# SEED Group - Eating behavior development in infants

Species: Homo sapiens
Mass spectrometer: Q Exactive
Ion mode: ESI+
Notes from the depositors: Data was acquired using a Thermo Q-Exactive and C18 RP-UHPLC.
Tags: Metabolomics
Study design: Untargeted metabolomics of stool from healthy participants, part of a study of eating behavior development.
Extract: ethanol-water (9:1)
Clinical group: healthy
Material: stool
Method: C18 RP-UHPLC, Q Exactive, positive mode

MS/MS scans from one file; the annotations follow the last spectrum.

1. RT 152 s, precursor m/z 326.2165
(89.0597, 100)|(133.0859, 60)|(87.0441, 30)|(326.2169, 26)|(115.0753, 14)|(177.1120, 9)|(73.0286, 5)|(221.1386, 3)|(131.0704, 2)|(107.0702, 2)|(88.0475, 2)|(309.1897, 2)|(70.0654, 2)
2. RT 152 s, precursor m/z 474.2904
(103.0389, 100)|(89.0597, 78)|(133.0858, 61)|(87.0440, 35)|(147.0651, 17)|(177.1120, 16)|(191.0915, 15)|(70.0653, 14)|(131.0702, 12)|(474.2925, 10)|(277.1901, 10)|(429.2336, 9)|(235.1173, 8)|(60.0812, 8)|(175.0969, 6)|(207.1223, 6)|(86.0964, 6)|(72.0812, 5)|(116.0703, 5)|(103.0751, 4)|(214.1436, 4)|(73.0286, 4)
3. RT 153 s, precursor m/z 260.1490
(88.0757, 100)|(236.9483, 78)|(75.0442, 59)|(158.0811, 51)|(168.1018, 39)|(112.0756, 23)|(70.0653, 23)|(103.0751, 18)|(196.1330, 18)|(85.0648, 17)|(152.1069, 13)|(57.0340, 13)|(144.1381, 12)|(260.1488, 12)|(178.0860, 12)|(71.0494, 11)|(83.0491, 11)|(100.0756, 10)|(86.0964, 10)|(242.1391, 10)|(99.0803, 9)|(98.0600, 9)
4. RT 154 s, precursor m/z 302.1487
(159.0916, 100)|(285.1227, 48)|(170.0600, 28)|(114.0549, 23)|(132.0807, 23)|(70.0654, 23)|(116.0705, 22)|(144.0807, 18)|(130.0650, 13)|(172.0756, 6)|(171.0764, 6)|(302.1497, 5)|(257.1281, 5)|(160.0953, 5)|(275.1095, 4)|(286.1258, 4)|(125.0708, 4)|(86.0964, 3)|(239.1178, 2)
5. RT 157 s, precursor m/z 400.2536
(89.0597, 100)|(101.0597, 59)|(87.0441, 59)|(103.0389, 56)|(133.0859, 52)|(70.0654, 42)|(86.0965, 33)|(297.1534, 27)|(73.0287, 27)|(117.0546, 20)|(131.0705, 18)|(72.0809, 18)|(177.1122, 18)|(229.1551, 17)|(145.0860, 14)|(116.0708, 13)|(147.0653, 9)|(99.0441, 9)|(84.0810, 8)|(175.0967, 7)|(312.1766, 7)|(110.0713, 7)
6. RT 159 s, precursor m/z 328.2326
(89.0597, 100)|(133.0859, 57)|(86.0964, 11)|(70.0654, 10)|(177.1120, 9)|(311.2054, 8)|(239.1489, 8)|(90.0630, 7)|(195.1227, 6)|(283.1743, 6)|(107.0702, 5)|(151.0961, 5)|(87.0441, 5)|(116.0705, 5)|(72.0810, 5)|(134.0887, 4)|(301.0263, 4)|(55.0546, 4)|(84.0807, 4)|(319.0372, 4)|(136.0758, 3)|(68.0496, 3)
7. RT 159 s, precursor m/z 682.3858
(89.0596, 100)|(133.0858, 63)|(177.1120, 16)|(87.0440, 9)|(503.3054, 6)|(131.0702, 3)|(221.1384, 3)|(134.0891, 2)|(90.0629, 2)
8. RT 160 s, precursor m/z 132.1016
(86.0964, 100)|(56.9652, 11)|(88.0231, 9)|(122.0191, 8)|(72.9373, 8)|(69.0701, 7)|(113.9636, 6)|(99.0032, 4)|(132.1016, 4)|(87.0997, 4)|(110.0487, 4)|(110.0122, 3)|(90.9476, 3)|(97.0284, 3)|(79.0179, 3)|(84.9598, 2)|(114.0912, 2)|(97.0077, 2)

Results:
1 (326.2165): C14H32NO7+; most likely C14H28O7 as [M+NH4]+. No structure assigned.
Peak assignments: 326.2169 C14H32NO7+ (precursor); 177.1120 C8H17O4+; 115.0753 C6H11O2+; 89.0597 C4H9O2+; 87.0441 C4H7O2+; 73.0286 C3H5O2+
Candidates, with the chance of each: 21-Crown-7, C1COCCOCCOCCOCCOCCOCCO1 as [M+NH4]+ (0.45); C=COCCOCCOCCOCCOCCOCCO as [M+NH4]+ (0.12); 2-methyl-1,3,6,9,12,15,18-heptaoxacycloicosane, CC1OCCOCCOCCOCCOCCOCCO1 as [M+NH4]+ (0.07); NCCOCCOCCOCCOCCOCCOCCO as [M+H]+ (0.03); other (0.33)
2 (474.2904): C20H44NO11+; most likely C20H40O11 as [M+NH4]+. No structure assigned.
Peak assignments: 474.2925 C20H44NO11+ (precursor); 429.2336 C18H37O11+ loss of C2H7N; 235.1173 C10H19O6+; 214.1436 C11H20NO3+; 207.1223 C9H19O5+; 191.0915 C8H15O5+; 177.1120 C8H17O4+; 175.0969 C8H15O4+; 147.0651 C6H11O4+; 131.0702 C6H11O3+; 103.0751 C5H11O2+; 103.0389 C4H7O3+; 89.0597 C4H9O2+; 87.0440 C4H7O2+; 73.0286 C3H5O2+
Candidates for C20H40O11 [M+NH4]+, with the chance of each: CCOC(=O)COCCOCCOCCOCCOCCOCCOCCOCCO (in silico) (0.19); other (0.81)
3 (260.1490): C12H22NO5+; most likely C12H21NO5 as [M+H]+. No structure assigned.
Peak assignments: 260.1488 C12H22NO5+ (precursor); 242.1391 C12H20NO4+ loss of H2O; 196.1330 C11H18NO2+ loss of CH2O2 + H2O; 178.0860 C10H12NO2+ loss of C2H10O3; 168.1018 C9H14NO2+ loss of C3H8O3; 158.0811 C7H12NO3+; 152.1069 C9H14NO+; 144.1381 C8H18NO+; 112.0756 C6H10NO+; 103.0751 C5H11O2+; 100.0756 C5H10NO+; 99.0803 C6H11O+; 98.0600 C5H8NO+; 88.0757 C4H10NO+; 86.0964 C5H12N+; 85.0648 C5H9O+; 83.0491 C5H7O+; 75.0442 C3H7O2+; 71.0494 C4H7O+; 70.0653 C4H8N+; 57.0340 C3H5O+
4 (302.1487): Level 3: C16H19N3O3 | [M+H]+ | trp-pro or isomer | NC(Cc1c[nH]c2ccccc12)C(=O)N1CCCC1C(=O)O. (Organic acids and derivatives > Carboxylic acids and derivatives).
Peak assignments: 302.1497 C16H20N3O3+ (precursor); 285.1227 C16H17N2O3+ loss of NH3; 257.1281 C15H17N2O2+ loss of CH3NO; 170.0600 C11H8NO+; 159.0916 C10H11N2+; 144.0807 C10H10N+; 132.0807 C9H10N+
5 (400.2536): Ion formula C17H38NO9+; adduct and structure open. Confidence 0.98.
Peak assignments: 297.1534 C12H25O8+; 177.1122 C8H17O4+; 175.0967 C8H15O4+; 147.0653 C6H11O4+; 145.0860 C7H13O3+; 131.0705 C6H11O3+; 117.0546 C5H9O3+; 103.0389 C4H7O3+; 101.0597 C5H9O2+; 99.0441 C5H7O2+; 89.0597 C4H9O2+; 87.0441 C4H7O2+; 73.0287 C3H5O2+
6 (328.2326): C14H34NO7+; most likely C14H30O7 as [M+NH4]+. No structure assigned. Likely class: Organooxygen compounds.
Peak assignments: 311.2054 C14H31O7+ loss of NH3; 283.1743 C12H27O7+ loss of C2H7N; 239.1489 C10H23O6+ loss of C4H11NO; 195.1227 C8H19O5+; 177.1120 C8H17O4+; 151.0961 C6H15O4+; 107.0702 C4H11O3+; 89.0597 C4H9O2+; 87.0441 C4H7O2+; 55.0546 C4H7+
Candidates for C14H30O7 [M+NH4]+, with the chance of each: CCOCCOCCOCCOCCOCCOCCO (0.48); CCC(O)COCCOCCOCCOCCOCCO (0.03); other (0.49)
7 (682.3858): C28H60NO17+; most likely C28H56O17 as [M+NH4]+. No structure assigned. Likely class: Organooxygen compounds.
Peak assignments: 503.3054 C22H47O12+; 177.1120 C8H17O4+; 89.0596 C4H9O2+; 87.0440 C4H7O2+
Candidates for C28H56O17 [M+NH4]+, with the chance of each: OCCOCCOCCOCCOCCOCCOCCOCCOCCOCCOCCOC1OC(CO)C(O)C(O)C1O (in silico) (0.16); other (0.84)
8 (132.1016): C6H14NO2+; most likely C6H13NO2 as [M+H]+. No structure assigned. Likely class: Carboxylic acids and derivatives.
Peak assignments: 132.1016 C6H14NO2+ (precursor); 86.0964 C5H12N+ loss of CH2O2; 69.0701 C5H9+ loss of CH5NO2
Candidates for C6H13NO2 [M+H]+, with the chance of each: Leucine, CC(C)CC(N)C(=O)O (0.49); Isoleucine, CCC(C)C(N)C(=O)O (0.08); Norleucine, CCCCC(N)C(=O)O (0.03); other (0.40)
